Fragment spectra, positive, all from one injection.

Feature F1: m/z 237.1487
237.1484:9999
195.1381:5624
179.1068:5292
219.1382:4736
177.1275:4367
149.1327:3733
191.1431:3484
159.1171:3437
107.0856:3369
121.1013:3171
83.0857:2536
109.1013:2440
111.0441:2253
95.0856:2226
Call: C14H21O3+; most likely C14H20O3 as [M+H]+. No structure assigned. RT = 495 s.
Annotated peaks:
  83.0857 C6H11+
  95.0856 C7H11+
  107.0856 C8H11+
  109.1013 C8H13+
  111.0441 C6H7O2+
  121.1013 C9H13+
  149.1327 C11H17+
  159.1171 C12H15+
  177.1275 C12H17O+
  179.1068 C11H15O2+
  191.1431 C13H19O+
  195.1381 C12H19O2+
  219.1382 C14H19O2+
  237.1484 C14H21O3+ (precursor)

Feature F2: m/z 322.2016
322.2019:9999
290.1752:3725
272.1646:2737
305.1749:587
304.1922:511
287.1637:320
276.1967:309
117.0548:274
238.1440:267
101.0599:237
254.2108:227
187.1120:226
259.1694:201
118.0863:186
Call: Ion formula C18H28NO4+; adduct and structure open. RT = 496 s.
Annotated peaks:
  101.0599 C5H9O2+
  117.0548 C5H9O3+
  118.0863 C5H12NO2+
  187.1120 C13H15O+
  238.1440 C13H20NO3+
  259.1694 C17H23O2+
  272.1646 C17H22NO2+
  276.1967 C17H26NO2+
  287.1637 C18H23O3+
  290.1752 C17H24NO3+
  305.1749 C18H25O4+
  322.2019 C18H28NO4+ (precursor)

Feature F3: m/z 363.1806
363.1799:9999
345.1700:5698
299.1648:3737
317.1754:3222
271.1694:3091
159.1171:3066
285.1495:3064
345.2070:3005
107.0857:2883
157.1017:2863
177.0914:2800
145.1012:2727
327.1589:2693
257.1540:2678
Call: C20H27O6+; most likely C20H26O6 as [M+H]+. No structure assigned. RT = 497 s.
Annotated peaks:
  107.0857 C8H11+
  145.1012 C11H13+
  157.1017 C12H13+
  159.1171 C12H15+
  177.0914 C11H13O2+
  257.1540 C17H21O2+
  271.1694 C18H23O2+
  285.1495 C18H21O3+
  299.1648 C19H23O3+
  317.1754 C19H25O4+
  327.1589 C20H23O4+
  345.1700 C20H25O5+
  363.1799 C20H27O6+ (precursor)

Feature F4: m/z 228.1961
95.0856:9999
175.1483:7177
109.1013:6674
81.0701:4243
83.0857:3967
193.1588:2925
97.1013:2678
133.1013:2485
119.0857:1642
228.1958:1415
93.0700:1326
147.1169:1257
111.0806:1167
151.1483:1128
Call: Ion formula C13H26NO2+; adduct and structure open. Likely class: Fatty Acyls. RT = 497 s.
Annotated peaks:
  81.0701 C6H9+
  83.0857 C6H11+
  93.0700 C7H9+
  95.0856 C7H11+
  97.1013 C7H13+
  109.1013 C8H13+
  111.0806 C7H11O+
  119.0857 C9H11+
  133.1013 C10H13+
  147.1169 C11H15+
  151.1483 C11H19+
  175.1483 C13H19+
  193.1588 C13H21O+
  228.1958 C13H26NO2+ (precursor)

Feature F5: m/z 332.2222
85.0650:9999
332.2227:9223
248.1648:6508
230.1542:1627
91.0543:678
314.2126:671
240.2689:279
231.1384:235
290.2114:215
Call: Ion formula C20H30NO3+; adduct and structure open. RT = 500 s.
Annotated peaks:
  85.0650 C5H9O+
  91.0543 C7H7+
  230.1542 C15H20NO+
  248.1648 C15H22NO2+
  314.2126 C20H28NO2+
  332.2227 C20H30NO3+ (precursor)

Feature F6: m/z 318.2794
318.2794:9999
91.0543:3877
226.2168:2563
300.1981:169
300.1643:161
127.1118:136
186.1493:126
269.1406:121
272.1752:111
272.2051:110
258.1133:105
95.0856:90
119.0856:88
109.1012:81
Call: C21H36NO+; most likely C21H36NO as [M]+. No structure assigned. RT = 501 s.
Ranked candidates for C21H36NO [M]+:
  CC(=O)CCCCCCCCCC[N+](C)(C)Cc1ccccc1 (in silico) (18%)
  not listed (82%)
Annotated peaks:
  91.0543 C7H7+
  226.2168 C14H28NO+
  318.2794 C21H36NO+ (precursor)

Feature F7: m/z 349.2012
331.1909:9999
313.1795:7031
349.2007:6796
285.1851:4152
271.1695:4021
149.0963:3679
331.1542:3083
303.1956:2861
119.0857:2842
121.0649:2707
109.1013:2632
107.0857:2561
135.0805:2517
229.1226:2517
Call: C20H29O5+; most likely C20H28O5 as [M+H]+. No structure assigned. RT = 501 s.
Annotated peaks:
  107.0857 C8H11+
  109.1013 C8H13+
  119.0857 C9H11+
  121.0649 C8H9O+
  135.0805 C9H11O+
  149.0963 C10H13O+
  229.1226 C15H17O2+
  271.1695 C18H23O2+
  285.1851 C19H25O2+
  303.1956 C19H27O3+
  313.1795 C20H25O3+
  331.1909 C20H27O4+
  349.2007 C20H29O5+ (precursor)

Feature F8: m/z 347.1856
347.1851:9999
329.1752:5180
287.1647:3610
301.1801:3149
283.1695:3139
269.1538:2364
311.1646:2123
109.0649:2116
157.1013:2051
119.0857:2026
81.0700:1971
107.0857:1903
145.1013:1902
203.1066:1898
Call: Ion formula C20H27O5+; adduct and structure open. RT = 501 s.
Annotated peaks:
  81.0700 C6H9+
  107.0857 C8H11+
  109.0649 C7H9O+
  119.0857 C9H11+
  145.1013 C11H13+
  157.1013 C12H13+
  203.1066 C13H15O2+
  269.1538 C18H21O2+
  283.1695 C19H23O2+
  287.1647 C18H23O3+
  301.1801 C19H25O3+
  311.1646 C20H23O3+
  329.1752 C20H25O4+
  347.1851 C20H27O5+ (precursor)

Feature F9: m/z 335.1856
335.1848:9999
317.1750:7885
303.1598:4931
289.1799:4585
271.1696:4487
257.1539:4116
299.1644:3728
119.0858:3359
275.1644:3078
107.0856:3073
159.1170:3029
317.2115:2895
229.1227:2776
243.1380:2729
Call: Ion formula C19H27O5+; adduct and structure open. RT = 502 s.
Annotated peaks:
  107.0856 C8H11+
  119.0858 C9H11+
  159.1170 C12H15+
  229.1227 C15H17O2+
  243.1380 C16H19O2+
  257.1539 C17H21O2+
  271.1696 C18H23O2+
  275.1644 C17H23O3+
  289.1799 C18H25O3+
  299.1644 C19H23O3+
  303.1598 C18H23O4+
  317.1750 C19H25O4+
  335.1848 C19H27O5+ (precursor)

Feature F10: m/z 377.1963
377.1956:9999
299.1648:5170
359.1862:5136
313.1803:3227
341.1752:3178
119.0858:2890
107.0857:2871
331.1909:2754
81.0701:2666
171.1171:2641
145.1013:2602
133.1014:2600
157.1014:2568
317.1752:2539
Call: C21H29O6+; most likely C21H28O6 as [M+H]+. No structure assigned. Likely class: Prenol lipids. RT = 502 s.
Annotated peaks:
  81.0701 C6H9+
  107.0857 C8H11+
  119.0858 C9H11+
  133.1014 C10H13+
  145.1013 C11H13+
  157.1014 C12H13+
  171.1171 C13H15+
  299.1648 C19H23O3+
  313.1803 C20H25O3+
  317.1752 C19H25O4+
  331.1909 C20H27O4+
  341.1752 C21H25O4+
  359.1862 C21H27O5+
  377.1956 C21H29O6+ (precursor)

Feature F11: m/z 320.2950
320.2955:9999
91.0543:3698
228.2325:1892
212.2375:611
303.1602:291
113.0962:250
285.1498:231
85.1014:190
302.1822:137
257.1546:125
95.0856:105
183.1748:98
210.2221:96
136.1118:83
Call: Ion formula C21H38NO+; adduct and structure open. Likely class: Benzene and substituted derivatives. RT = 502 s.
Annotated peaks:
  85.1014 C6H13+
  91.0543 C7H7+
  113.0962 C7H13O+
  212.2375 C14H30N+
  228.2325 C14H30NO+
  320.2955 C21H38NO+ (precursor)

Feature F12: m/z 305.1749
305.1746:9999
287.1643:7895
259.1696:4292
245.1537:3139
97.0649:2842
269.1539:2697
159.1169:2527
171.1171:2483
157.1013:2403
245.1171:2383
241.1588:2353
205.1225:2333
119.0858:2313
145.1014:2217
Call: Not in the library, but it fragments like parthenolide (C=C1C(=O)OC2C1CCC(C)=CCCC1(C)OC21) offset by +56.0262 = +C3H4O. Formula C18H24O4, [M+H]+. The scaffold is a hypothesis. RT = 503 s.
Annotated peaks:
  119.0858 C9H11+
  145.1014 C11H13+
  157.1013 C12H13+
  159.1169 C12H15+
  171.1171 C13H15+
  241.1588 C17H21O+
  245.1171 C15H17O3+
  245.1537 C16H21O2+
  259.1696 C17H23O2+
  269.1539 C18H21O2+
  287.1643 C18H23O3+
  305.1746 C18H25O4+ (precursor)

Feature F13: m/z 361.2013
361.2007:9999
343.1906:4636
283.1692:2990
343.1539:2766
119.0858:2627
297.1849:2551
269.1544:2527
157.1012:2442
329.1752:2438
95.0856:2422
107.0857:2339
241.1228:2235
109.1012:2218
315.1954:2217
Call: Ion formula C21H29O5+; adduct and structure open. RT = 503 s.
Annotated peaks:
  95.0856 C7H11+
  107.0857 C8H11+
  109.1012 C8H13+
  119.0858 C9H11+
  157.1012 C12H13+
  241.1228 C16H17O2+
  269.1544 C18H21O2+
  283.1692 C19H23O2+
  297.1849 C20H25O2+
  315.1954 C20H27O3+
  329.1752 C20H25O4+
  343.1906 C21H27O4+
  361.2007 C21H29O5+ (precursor)

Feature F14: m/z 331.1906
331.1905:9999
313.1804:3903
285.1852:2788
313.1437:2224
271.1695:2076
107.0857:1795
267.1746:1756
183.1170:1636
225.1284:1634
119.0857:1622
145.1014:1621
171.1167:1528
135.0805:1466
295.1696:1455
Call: Ion formula C20H27O4+; adduct and structure open. RT = 504 s.
Annotated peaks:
  107.0857 C8H11+
  119.0857 C9H11+
  135.0805 C9H11O+
  145.1014 C11H13+
  171.1167 C13H15+
  183.1170 C14H15+
  225.1284 C16H17O+
  267.1746 C19H23O+
  271.1695 C18H23O2+
  285.1852 C19H25O2+
  295.1696 C20H23O2+
  313.1804 C20H25O3+
  331.1905 C20H27O4+ (precursor)

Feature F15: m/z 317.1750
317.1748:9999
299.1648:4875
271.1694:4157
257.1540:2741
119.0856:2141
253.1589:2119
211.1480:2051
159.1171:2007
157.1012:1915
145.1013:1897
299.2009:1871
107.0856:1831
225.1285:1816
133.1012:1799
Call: Ion formula C19H25O4+; adduct and structure open. RT = 505 s.
Annotated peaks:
  107.0856 C8H11+
  119.0856 C9H11+
  133.1012 C10H13+
  145.1013 C11H13+
  157.1012 C12H13+
  159.1171 C12H15+
  211.1480 C16H19+
  225.1285 C16H17O+
  253.1589 C18H21O+
  257.1540 C17H21O2+
  271.1694 C18H23O2+
  299.1648 C19H23O3+
  317.1748 C19H25O4+ (precursor)

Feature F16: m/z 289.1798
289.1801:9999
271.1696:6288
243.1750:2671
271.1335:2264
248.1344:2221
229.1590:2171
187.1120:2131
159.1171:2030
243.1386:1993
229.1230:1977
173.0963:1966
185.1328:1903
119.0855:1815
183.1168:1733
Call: Ion formula C18H25O3+; adduct and structure open. RT = 506 s.
Annotated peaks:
  119.0855 C9H11+
  159.1171 C12H15+
  173.0963 C12H13O+
  183.1168 C14H15+
  185.1328 C14H17+
  187.1120 C13H15O+
  229.1230 C15H17O2+
  229.1590 C16H21O+
  243.1386 C16H19O2+
  243.1750 C17H23O+
  271.1696 C18H23O2+
  289.1801 C18H25O3+ (precursor)

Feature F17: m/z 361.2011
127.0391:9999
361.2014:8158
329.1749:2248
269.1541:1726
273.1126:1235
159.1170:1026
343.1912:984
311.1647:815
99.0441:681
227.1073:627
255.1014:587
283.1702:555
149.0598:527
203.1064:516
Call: C21H29O5+; most likely C21H28O5 as [M+H]+. No structure assigned. RT = 510 s.
Annotated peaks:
  99.0441 C5H7O2+
  127.0391 C6H7O3+
  149.0598 C9H9O2+
  159.1170 C12H15+
  203.1064 C13H15O2+
  227.1073 C15H15O2+
  269.1541 C18H21O2+
  273.1126 C16H17O4+
  283.1702 C19H23O2+
  311.1647 C20H23O3+
  329.1749 C20H25O4+
  343.1912 C21H27O4+
  361.2014 C21H29O5+ (precursor)

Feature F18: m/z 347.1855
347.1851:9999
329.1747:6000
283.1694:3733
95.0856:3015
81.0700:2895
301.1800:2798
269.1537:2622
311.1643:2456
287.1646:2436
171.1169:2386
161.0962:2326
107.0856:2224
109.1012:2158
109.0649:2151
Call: Ion formula C20H27O5+; adduct and structure open. RT = 511 s.
Annotated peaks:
  81.0700 C6H9+
  95.0856 C7H11+
  107.0856 C8H11+
  109.0649 C7H9O+
  109.1012 C8H13+
  161.0962 C11H13O+
  171.1169 C13H15+
  269.1537 C18H21O2+
  283.1694 C19H23O2+
  287.1646 C18H23O3+
  301.1800 C19H25O3+
  311.1643 C20H23O3+
  329.1747 C20H25O4+
  347.1851 C20H27O5+ (precursor)

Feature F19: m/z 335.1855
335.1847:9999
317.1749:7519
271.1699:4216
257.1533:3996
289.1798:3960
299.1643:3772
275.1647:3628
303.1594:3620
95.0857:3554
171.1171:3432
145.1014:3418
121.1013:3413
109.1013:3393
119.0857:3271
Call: Ion formula C19H27O5+; adduct and structure open. RT = 512 s.
Annotated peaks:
  95.0857 C7H11+
  109.1013 C8H13+
  119.0857 C9H11+
  121.1013 C9H13+
  145.1014 C11H13+
  171.1171 C13H15+
  257.1533 C17H21O2+
  271.1699 C18H23O2+
  275.1647 C17H23O3+
  289.1798 C18H25O3+
  299.1643 C19H23O3+
  303.1594 C18H23O4+
  317.1749 C19H25O4+
  335.1847 C19H27O5+ (precursor)

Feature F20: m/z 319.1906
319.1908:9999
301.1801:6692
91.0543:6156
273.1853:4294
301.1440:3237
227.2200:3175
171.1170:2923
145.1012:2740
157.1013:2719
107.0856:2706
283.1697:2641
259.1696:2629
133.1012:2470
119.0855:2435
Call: Ion formula C19H27O4+; adduct and structure open. RT = 513 s.
Annotated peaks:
  91.0543 C7H7+
  107.0856 C8H11+
  119.0855 C9H11+
  133.1012 C10H13+
  145.1012 C11H13+
  157.1013 C12H13+
  171.1170 C13H15+
  259.1696 C17H23O2+
  273.1853 C18H25O2+
  283.1697 C19H23O2+
  301.1801 C19H25O3+
  319.1908 C19H27O4+ (precursor)

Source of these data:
Source given for the study: environmental samples
Acquired on: Q Exactive
Preparation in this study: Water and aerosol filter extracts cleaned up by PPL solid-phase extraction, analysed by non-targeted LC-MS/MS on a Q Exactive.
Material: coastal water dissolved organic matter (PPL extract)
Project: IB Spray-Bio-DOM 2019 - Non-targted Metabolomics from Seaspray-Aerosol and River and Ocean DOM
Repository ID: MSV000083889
